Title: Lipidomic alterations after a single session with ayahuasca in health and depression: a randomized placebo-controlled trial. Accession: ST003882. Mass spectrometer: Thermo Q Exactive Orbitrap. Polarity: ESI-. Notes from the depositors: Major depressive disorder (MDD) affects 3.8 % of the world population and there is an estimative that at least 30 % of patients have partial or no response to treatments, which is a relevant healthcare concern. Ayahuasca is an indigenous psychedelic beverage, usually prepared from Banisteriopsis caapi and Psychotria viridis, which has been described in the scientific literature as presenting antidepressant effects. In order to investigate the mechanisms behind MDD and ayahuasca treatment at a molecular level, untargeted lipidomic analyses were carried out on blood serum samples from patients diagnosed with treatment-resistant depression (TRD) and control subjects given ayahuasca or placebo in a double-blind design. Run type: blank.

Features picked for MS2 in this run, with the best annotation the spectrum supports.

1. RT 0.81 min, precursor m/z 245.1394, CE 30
top [above 70% of base peak]	83.050 [C5H7O-]
high [30-70%]	154.947
mid [10-30%]	139.007 245.139 [C12H21O5- (precursor)]
low [below 10%]	81.034 [C5H5O-] 84.054 145.051 [C6H9O4-] 155.947 172.958
Interpretation: Composition C12H21O5-; not identified further. (p = 0.95)

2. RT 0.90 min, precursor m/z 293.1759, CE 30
top [above 70% of base peak]	221.154 [C14H21O2- loss of C3H4O2] 236.105 [C13H16O4-•]
high [30-70%]	220.147 [C14H20O2-•]
mid [10-30%]	222.158 232.925 237.109 274.881 293.176 [C17H25O4- (precursor)]
low [below 10%]	71.014 [C3H3O2-] 193.160 [C13H21O-]
Interpretation: Composition C17H25O4-; not identified further. (p = 1.00)

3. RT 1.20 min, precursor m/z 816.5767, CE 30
top [above 70% of base peak]	279.233 [C18H31O2-]
high [30-70%]	255.233 [C16H31O2-]
mid [10-30%]	59.014 [C2H3O2-] 280.236 742.545
low [below 10%]	256.237 743.537
Interpretation: Ion C44H83NO10P-, likely [M+CH3COO]- of C42H80NO8P; structure open. (p = 0.99)

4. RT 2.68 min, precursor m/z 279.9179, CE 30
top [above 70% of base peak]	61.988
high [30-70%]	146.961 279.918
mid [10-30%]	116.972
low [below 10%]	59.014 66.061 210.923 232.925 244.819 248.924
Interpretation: Composition C2F6NO4S2-; not identified further. (p = 1.00)

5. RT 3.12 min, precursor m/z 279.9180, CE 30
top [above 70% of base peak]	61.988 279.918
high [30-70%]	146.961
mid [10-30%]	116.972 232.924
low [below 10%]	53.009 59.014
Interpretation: Composition C2F6NO4S2-; not identified further. (p = 1.00)

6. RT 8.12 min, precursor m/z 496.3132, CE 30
top [above 70% of base peak]	61.988
high [30-70%]	59.014 [C2H3O2-]
low [below 10%]	89.024 [C3H5O3-]
Interpretation: The ion is best explained as C23H46NO10-.
